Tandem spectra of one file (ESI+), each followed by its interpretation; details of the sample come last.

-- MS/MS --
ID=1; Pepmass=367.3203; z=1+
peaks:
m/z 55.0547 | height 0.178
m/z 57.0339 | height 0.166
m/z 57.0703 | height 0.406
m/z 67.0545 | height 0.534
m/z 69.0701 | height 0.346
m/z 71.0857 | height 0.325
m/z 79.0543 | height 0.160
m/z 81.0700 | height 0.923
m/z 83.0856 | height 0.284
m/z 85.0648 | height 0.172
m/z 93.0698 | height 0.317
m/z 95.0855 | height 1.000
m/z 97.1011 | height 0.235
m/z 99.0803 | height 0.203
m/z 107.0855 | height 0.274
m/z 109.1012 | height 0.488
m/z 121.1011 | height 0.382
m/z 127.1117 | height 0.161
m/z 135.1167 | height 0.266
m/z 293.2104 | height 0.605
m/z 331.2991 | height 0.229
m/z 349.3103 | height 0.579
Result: Composition C23H43O3+; not identified further. Elutes at 3.9 min.
Peak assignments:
  349.3103 C23H41O2+
  331.2991 C23H39O+
  135.1167 C10H15+
  127.1117 C8H15O+
  121.1011 C9H13+
  109.1012 C8H13+
  107.0855 C8H11+
  99.0803 C6H11O+
  97.1011 C7H13+
  95.0855 C7H11+
  93.0698 C7H9+
  85.0648 C5H9O+
  83.0856 C6H11+
  81.0700 C6H9+
  79.0543 C6H7+
  71.0857 C5H11+
  69.0701 C5H9+
  67.0545 C5H7+
  57.0703 C4H9+
  57.0339 C3H5O+
  55.0547 C4H7+

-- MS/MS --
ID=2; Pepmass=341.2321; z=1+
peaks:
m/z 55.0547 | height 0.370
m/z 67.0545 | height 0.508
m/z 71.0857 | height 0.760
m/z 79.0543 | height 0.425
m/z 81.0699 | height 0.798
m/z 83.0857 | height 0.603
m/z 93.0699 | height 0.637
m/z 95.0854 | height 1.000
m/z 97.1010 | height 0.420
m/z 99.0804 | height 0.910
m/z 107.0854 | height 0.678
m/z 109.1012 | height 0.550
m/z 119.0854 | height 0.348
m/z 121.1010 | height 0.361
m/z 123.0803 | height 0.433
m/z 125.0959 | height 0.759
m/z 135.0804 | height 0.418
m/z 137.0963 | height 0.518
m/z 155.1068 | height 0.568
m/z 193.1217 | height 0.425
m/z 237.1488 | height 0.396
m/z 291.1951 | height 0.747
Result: Level 3: related to FA 18:3;O, with +CH2O2 (+46.0055 Da). Ion C19H33O5+, neutral C19H32O5. The formula is firmer than the structure. Elutes at 4.0 min.
Peak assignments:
  193.1217 C12H17O2+
  155.1068 C9H15O2+
  137.0963 C9H13O+
  125.0959 C8H13O+
  123.0803 C8H11O+
  121.1010 C9H13+
  119.0854 C9H11+
  109.1012 C8H13+
  107.0854 C8H11+
  99.0804 C6H11O+
  97.1010 C7H13+
  95.0854 C7H11+
  93.0699 C7H9+
  83.0857 C6H11+
  81.0699 C6H9+
  79.0543 C6H7+
  71.0857 C5H11+
  67.0545 C5H7+
  55.0547 C4H7+

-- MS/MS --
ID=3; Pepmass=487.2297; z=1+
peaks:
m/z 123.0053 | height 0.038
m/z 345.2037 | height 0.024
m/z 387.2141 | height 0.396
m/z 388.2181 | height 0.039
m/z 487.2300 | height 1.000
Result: C25H36NaO8+; most likely C25H36O8 as [M+Na]+. No structure assigned. Elutes at 4.1 min.
Peak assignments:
  487.2300 C25H36NaO8+ precursor
  123.0053 C4H4NaO3+

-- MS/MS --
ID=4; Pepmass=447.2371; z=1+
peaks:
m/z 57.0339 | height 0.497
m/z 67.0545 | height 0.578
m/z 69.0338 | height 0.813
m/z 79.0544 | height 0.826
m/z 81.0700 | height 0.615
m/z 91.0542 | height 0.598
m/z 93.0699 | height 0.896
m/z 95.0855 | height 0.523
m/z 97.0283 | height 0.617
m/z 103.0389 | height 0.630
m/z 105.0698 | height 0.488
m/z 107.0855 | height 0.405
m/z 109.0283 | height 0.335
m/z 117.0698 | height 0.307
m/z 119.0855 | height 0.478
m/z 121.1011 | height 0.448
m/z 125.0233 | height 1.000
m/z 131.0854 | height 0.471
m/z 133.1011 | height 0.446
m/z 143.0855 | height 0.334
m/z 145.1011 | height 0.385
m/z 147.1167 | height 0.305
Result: Composition C25H35O7+; not identified further. Elutes at 4.1 min.
Peak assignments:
  147.1167 C11H15+
  145.1011 C11H13+
  143.0855 C11H11+
  133.1011 C10H13+
  131.0854 C10H11+
  125.0233 C6H5O3+
  121.1011 C9H13+
  119.0855 C9H11+
  117.0698 C9H9+
  109.0283 C6H5O2+
  107.0855 C8H11+
  105.0698 C8H9+
  103.0389 C4H7O3+
  97.0283 C5H5O2+
  95.0855 C7H11+
  93.0699 C7H9+
  91.0542 C7H7+
  81.0700 C6H9+
  79.0544 C6H7+
  69.0338 C4H5O+
  67.0545 C5H7+
  57.0339 C3H5O+

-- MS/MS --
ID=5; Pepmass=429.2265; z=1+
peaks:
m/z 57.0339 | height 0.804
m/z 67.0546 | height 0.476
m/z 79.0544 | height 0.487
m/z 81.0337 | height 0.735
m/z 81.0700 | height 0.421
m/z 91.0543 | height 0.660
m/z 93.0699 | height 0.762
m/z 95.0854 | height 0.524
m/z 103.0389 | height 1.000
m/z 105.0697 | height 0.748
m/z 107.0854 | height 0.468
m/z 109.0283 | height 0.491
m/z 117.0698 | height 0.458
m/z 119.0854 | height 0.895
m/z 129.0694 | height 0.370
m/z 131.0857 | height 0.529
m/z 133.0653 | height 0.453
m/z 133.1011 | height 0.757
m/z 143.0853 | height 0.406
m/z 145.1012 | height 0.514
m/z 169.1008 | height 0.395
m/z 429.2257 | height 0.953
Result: Composition C25H33O6+; not identified further. Elutes at 4.1 min.
Peak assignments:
  429.2257 C25H33O6+ precursor
  169.1008 C13H13+
  145.1012 C11H13+
  143.0853 C11H11+
  133.1011 C10H13+
  133.0653 C9H9O+
  131.0857 C10H11+
  129.0694 C10H9+
  119.0854 C9H11+
  117.0698 C9H9+
  109.0283 C6H5O2+
  107.0854 C8H11+
  105.0697 C8H9+
  103.0389 C4H7O3+
  95.0854 C7H11+
  93.0699 C7H9+
  91.0543 C7H7+
  81.0700 C6H9+
  81.0337 C5H5O+
  79.0544 C6H7+
  67.0546 C5H7+
  57.0339 C3H5O+

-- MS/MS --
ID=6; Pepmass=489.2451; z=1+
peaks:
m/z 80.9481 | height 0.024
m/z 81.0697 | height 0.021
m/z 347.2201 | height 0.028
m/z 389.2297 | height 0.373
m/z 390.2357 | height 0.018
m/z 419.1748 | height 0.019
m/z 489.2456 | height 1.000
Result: Composition C25H38NaO8+; not identified further. Elutes at 4.3 min.
Peak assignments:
  489.2456 C25H38NaO8+ precursor
  81.0697 C6H9+

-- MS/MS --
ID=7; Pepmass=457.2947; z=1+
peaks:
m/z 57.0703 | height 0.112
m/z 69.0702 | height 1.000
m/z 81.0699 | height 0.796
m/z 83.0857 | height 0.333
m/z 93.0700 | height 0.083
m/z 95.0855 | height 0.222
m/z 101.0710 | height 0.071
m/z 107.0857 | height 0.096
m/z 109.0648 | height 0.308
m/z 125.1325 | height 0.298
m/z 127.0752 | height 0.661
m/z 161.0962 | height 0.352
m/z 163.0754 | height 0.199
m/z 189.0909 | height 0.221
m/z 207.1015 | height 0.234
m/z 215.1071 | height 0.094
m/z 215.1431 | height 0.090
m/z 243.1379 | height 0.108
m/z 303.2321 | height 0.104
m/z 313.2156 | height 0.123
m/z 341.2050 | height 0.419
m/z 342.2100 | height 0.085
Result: Composition C28H41O5+; not identified further. Likely class: Prenol lipids. Elutes at 4.4 min.
Peak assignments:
  313.2156 C21H29O2+
  303.2321 C20H31O2+
  243.1379 C16H19O2+
  215.1431 C15H19O+
  215.1071 C14H15O2+
  207.1015 C12H15O3+
  189.0909 C12H13O2+
  163.0754 C10H11O2+
  161.0962 C11H13O+
  127.0752 C7H11O2+
  125.1325 C9H17+
  109.0648 C7H9O+
  107.0857 C8H11+
  95.0855 C7H11+
  93.0700 C7H9+
  83.0857 C6H11+
  81.0699 C6H9+
  69.0702 C5H9+
  57.0703 C4H9+

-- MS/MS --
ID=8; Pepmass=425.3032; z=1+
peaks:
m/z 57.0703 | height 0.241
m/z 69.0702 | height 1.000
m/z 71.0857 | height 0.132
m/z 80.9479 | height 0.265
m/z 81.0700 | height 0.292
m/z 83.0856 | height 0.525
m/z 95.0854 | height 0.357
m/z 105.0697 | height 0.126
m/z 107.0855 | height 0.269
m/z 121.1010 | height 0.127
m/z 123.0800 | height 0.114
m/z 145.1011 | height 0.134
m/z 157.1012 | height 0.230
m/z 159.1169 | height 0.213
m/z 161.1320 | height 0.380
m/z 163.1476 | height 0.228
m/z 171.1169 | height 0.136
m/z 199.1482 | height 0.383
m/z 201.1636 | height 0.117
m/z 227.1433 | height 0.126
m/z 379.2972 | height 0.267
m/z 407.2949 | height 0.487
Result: No confident match or formula. Elutes at 4.4 min.

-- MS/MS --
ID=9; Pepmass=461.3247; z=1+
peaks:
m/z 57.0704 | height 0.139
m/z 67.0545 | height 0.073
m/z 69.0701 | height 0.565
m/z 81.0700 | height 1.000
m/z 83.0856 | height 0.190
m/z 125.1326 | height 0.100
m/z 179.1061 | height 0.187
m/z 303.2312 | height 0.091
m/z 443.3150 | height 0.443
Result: Composition C28H45O5+; not identified further. Elutes at 4.5 min.
Peak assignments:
  443.3150 C28H43O4+
  303.2312 C20H31O2+
  179.1061 C11H15O2+
  125.1326 C9H17+
  83.0856 C6H11+
  81.0700 C6H9+
  69.0701 C5H9+
  67.0545 C5H7+
  57.0704 C4H9+

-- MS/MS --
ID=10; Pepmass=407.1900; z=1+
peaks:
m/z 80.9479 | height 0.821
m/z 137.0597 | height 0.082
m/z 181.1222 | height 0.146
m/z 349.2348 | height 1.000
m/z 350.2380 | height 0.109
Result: Not annotated. Elutes at 4.5 min.

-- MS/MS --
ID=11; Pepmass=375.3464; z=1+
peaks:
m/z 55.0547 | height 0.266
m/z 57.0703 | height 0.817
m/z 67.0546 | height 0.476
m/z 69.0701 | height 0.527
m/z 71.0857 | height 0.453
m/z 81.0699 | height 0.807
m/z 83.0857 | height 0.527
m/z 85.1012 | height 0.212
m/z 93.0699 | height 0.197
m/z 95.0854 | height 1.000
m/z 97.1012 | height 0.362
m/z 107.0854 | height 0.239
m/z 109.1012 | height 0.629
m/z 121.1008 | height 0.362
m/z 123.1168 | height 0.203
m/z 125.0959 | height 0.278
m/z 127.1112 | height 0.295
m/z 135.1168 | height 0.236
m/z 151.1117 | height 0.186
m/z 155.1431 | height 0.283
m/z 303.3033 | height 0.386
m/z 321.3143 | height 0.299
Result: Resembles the [M+H]+ spectrum of MG 18:0 (m/z 359.3156); the precursor differs by +CH4. So [M+H]+ of C22H46O4. The scaffold is a hypothesis. Elutes at 4.6 min.
Peak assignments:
  135.1168 C10H15+
  123.1168 C9H15+
  121.1008 C9H13+
  109.1012 C8H13+
  107.0854 C8H11+
  97.1012 C7H13+
  95.0854 C7H11+
  93.0699 C7H9+
  85.1012 C6H13+
  83.0857 C6H11+
  81.0699 C6H9+
  71.0857 C5H11+
  69.0701 C5H9+
  67.0546 C5H7+
  57.0703 C4H9+
  55.0547 C4H7+

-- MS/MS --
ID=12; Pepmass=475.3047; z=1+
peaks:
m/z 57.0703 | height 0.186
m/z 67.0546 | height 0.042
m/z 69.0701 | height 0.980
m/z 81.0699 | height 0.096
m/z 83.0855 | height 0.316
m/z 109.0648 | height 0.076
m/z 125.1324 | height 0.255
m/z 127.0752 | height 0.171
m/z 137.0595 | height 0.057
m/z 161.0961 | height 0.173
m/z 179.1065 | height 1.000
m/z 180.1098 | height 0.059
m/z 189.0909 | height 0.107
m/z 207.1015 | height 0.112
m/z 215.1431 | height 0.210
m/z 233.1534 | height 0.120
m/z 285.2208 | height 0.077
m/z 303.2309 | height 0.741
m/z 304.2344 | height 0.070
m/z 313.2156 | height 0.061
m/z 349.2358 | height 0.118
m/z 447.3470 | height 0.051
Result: Composition C28H43O6+; not identified further. Elutes at 4.6 min.
Peak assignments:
  349.2358 C21H33O4+
  313.2156 C21H29O2+
  303.2309 C20H31O2+
  285.2208 C20H29O+
  233.1534 C15H21O2+
  215.1431 C15H19O+
  207.1015 C12H15O3+
  189.0909 C12H13O2+
  179.1065 C11H15O2+
  161.0961 C11H13O+
  137.0595 C8H9O2+
  127.0752 C7H11O2+
  125.1324 C9H17+
  109.0648 C7H9O+
  83.0855 C6H11+
  81.0699 C6H9+
  69.0701 C5H9+
  67.0546 C5H7+
  57.0703 C4H9+

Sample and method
Source given for the study: environmental samples
Instrument: Q Exactive
Preparation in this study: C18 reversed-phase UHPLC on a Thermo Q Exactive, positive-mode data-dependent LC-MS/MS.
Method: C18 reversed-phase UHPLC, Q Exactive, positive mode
Dataset: EMP 500 Metabolomics
